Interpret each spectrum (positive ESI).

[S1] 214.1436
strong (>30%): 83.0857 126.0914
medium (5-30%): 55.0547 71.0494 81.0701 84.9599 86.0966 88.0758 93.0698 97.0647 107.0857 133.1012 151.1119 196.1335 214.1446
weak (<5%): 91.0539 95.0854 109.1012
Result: Ion formula C11H20NO3+; adduct and structure open. Confidence 0.96. Eluted at 163 s.
Assigned peaks: 55.0547 C4H7+; 71.0494 C4H7O+; 81.0701 C6H9+; 83.0857 C6H11+; 86.0966 C5H12N+; 88.0758 C4H10NO+; 93.0698 C7H9+; 95.0854 C7H11+; 97.0647 C6H9O+; 107.0857 C8H11+; 109.1012 C8H13+; 126.0914 C7H12NO+; 133.1012 C10H13+; 151.1119 C10H15O+; 196.1335 C11H18NO2+; 214.1446 C11H20NO3+ (precursor)

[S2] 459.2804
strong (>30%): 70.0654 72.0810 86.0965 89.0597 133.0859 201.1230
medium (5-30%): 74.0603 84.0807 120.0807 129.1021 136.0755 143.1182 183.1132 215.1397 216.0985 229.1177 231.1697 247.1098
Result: Ion formula C21H39N4O7+; adduct and structure open. Confidence 0.92. Eluted at 164 s.
Assigned peaks: 70.0654 C4H8N+; 72.0810 C4H10N+; 74.0603 C3H8NO+; 84.0807 C5H10N+; 86.0965 C5H12N+; 89.0597 C4H9O2+; 120.0807 C8H10N+; 129.1021 C6H13N2O+; 133.0859 C6H13O3+; 136.0755 C8H10NO+; 143.1182 C7H15N2O+; 183.1132 C9H15N2O2+; 201.1230 C9H17N2O3+; 215.1397 C10H19N2O3+; 216.0985 C8H14N3O4+; 229.1177 C10H17N2O4+; 231.1697 C11H23N2O3+

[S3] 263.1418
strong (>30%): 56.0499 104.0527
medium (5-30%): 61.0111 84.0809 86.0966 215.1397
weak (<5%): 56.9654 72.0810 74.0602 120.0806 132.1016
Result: Ion C11H23N2O3S+, likely [M+H]+ of C11H22N2O3S; structure open. Likely class: Carboxylic acids and derivatives. Confidence 0.99. Eluted at 165 s.
Assigned peaks: 56.0499 C3H6N+; 61.0111 C2H5S+; 72.0810 C4H10N+; 84.0809 C5H10N+; 86.0966 C5H12N+; 104.0527 C4H10NS+; 132.1016 C6H14NO2+; 215.1397 C10H19N2O3+
Ranked candidates for C11H22N2O3S [M+H]+: methionylisoleucine, CCC(C)C(NC(=O)C(N)CCSC)C(=O)O 30%; Met-Leu, CSCCC(N)C(=O)NC(CC(C)C)C(=O)O 17%; other 53%

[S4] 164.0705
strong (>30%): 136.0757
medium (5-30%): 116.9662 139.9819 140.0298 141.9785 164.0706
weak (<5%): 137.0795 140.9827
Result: Ion formula C9H10NO2+; adduct and structure open. This ion alone may not settle the call. Confidence 0.97. Eluted at 167 s.
Assigned peaks: 136.0757 C8H10NO+; 164.0706 C9H10NO2+ (precursor)

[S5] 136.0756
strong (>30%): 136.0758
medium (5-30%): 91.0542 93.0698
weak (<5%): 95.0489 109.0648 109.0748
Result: Ion formula C8H10NO+; adduct and structure open. Confidence 1.00. Eluted at 168 s.
Assigned peaks: 91.0542 C7H7+; 93.0698 C7H9+; 95.0489 C6H7O+; 109.0648 C7H9O+; 136.0758 C8H10NO+ (precursor)

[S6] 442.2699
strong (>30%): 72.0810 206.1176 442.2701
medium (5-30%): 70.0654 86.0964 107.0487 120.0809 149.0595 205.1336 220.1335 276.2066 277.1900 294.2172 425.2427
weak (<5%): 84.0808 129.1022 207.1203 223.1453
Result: Ion C25H36N3O4+, likely [M+H]+ of C25H35N3O4; structure open. Likely class: Phenols. Confidence 0.95. Eluted at 169 s.
Assigned peaks: 70.0654 C4H8N+; 72.0810 C4H10N+; 84.0808 C5H10N+; 86.0964 C5H12N+; 107.0487 C7H7O+; 120.0809 C8H10N+; 129.1022 C6H13N2O+; 149.0595 C9H9O2+; 205.1336 C12H17N2O+; 206.1176 C12H16NO2+; 220.1335 C13H18NO2+; 223.1453 C12H19N2O2+; 276.2066 C16H26N3O+; 277.1900 C16H25N2O2+; 294.2172 C16H28N3O2+; 425.2427 C25H33N2O4+; 442.2701 C25H36N3O4+ (precursor)
Ranked candidates for C25H35N3O4 [M+H]+: NCCCCN(CCCNC(=O)CCc1ccc(O)cc1)C(=O)CCc1ccc(O)cc1 (in silico) 17%; O=C(CCc1ccc(O)cc1)NCCCCNCCCNC(=O)CCc1ccc(O)cc1 (in silico) 3%; other 80%

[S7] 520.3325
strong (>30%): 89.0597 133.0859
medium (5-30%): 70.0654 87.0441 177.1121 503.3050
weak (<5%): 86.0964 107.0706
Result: Ion formula C22H50NO12+; adduct and structure open. Likely class: Organooxygen compounds. Confidence 0.98. Eluted at 172 s.
Assigned peaks: 87.0441 C4H7O2+; 89.0597 C4H9O2+; 133.0859 C6H13O3+; 177.1121 C8H17O4+; 503.3050 C22H47O12+

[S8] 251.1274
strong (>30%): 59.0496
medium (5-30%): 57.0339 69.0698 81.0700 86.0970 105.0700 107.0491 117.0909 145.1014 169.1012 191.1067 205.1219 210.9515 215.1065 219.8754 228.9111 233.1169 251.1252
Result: Ion C14H19O4+, likely [M+H]+ of C14H18O4; structure open. Confidence 0.94. Eluted at 174 s.
Assigned peaks: 57.0339 C3H5O+; 59.0496 C3H7O+; 69.0698 C5H9+; 81.0700 C6H9+; 105.0700 C8H9+; 107.0491 C7H7O+; 117.0909 C6H13O2+; 145.1014 C11H13+; 169.1012 C13H13+; 191.1067 C12H15O2+; 205.1219 C13H17O2+; 215.1065 C14H15O2+; 233.1169 C14H17O3+; 251.1252 C14H19O4+ (precursor)
Ranked candidates for C14H18O4 [M+H]+: 3-phenyl-3-propylpentanedioic acid, CCCC(CC(=O)O)(CC(=O)O)c1ccccc1 13%; Paralactonic acid A, CC=CC=CC1OC(=O)C(CCC(=O)O)=CC1C 4%; other 83%

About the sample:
Sample origin: Rattus norvegicus
MS platform: maXis
Study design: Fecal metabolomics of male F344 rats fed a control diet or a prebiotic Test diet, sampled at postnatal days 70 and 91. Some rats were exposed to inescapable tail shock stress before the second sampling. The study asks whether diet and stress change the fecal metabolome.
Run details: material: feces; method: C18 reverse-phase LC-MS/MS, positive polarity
Study: MJ2.1 Metaboloties - C18-LC-MS/MS - Positive polarity
